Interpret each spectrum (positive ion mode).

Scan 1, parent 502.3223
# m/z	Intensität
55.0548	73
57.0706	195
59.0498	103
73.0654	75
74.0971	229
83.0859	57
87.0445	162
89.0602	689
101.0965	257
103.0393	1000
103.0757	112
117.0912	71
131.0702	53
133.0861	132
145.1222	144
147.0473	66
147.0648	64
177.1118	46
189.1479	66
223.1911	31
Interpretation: The ion is C22H48NO11+. Likely class: Carboxylic acids and derivatives. tR 6.0 min.
Peaks: 55.0548: C4H7+; 57.0706: C4H9+; 59.0498: C3H7O+; 73.0654: C4H9O+; 83.0859: C6H11+; 87.0445: C4H7O2+; 89.0602: C4H9O2+; 101.0965: C6H13O+; 103.0393: C4H7O3+; 103.0757: C5H11O2+; 117.0912: C6H13O2+; 131.0702: C6H11O3+; 133.0861: C6H13O3+; 145.1222: C8H17O2+; 147.0648: C6H11O4+; 177.1118: C8H17O4+

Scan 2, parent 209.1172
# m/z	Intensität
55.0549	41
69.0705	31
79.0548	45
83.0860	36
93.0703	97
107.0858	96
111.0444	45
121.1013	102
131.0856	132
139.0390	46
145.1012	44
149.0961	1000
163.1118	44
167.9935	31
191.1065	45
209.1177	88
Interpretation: The ion is C12H17O3+. tR 6.0 min.
Peaks: 55.0549: C4H7+; 79.0548: C6H7+; 93.0703: C7H9+; 107.0858: C8H11+; 111.0444: C6H7O2+ (loss of C6H10O); 121.1013: C9H13+ (loss of C3H4O3); 131.0856: C10H11+ (loss of C2H6O3); 139.0390: C7H7O3+ (loss of C5H10); 145.1012: C11H13+ (loss of CH2O2 + H2O); 149.0961: C10H13O+ (loss of C2H4O2); 163.1118: C11H15O+ (loss of CH2O2); 191.1065: C12H15O2+ (loss of H2O); 209.1177: C12H17O3+ (precursor)

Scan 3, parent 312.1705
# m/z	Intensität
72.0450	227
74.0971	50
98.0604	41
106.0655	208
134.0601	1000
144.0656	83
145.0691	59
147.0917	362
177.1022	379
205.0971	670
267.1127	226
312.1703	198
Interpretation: The ion is C18H22N3O2+. tR 6.0 min.
Peaks: 72.0450: C3H6NO+; 74.0971: C4H12N+; 98.0604: C5H8NO+; 106.0655: C7H8N+; 134.0601: C8H8NO+; 147.0917: C9H11N2+; 177.1022: C10H13N2O+; 205.0971: C11H13N2O2+; 267.1127: C16H15N2O2+ (loss of C2H7N); 312.1703: C18H22N3O2+ (precursor)

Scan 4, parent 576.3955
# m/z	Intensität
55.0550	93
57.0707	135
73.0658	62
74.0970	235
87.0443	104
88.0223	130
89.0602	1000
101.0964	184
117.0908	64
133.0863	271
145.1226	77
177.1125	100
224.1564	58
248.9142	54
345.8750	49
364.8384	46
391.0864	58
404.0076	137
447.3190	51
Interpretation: The ion is C26H58NO12+. Likely class: Organooxygen compounds. tR 6.0 min.
Peaks: 55.0550: C4H7+; 57.0707: C4H9+; 73.0658: C4H9O+; 87.0443: C4H7O2+; 89.0602: C4H9O2+; 101.0964: C6H13O+; 117.0908: C6H13O2+; 133.0863: C6H13O3+; 145.1226: C8H17O2+; 177.1125: C8H17O4+

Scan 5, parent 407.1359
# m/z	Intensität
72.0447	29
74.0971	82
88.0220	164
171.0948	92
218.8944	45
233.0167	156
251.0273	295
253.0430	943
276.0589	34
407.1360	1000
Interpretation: No annotation. tR 6.0 min.

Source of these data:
Mass spectrometer: Q Exactive HF
Preparation in this study: Culture supernatant extracted by solid phase extraction (PPL); untargeted LC-MS/MS on Q Exactive HF.
Extract: solid phase extraction (PPL)
Material: culture supernatant
Project: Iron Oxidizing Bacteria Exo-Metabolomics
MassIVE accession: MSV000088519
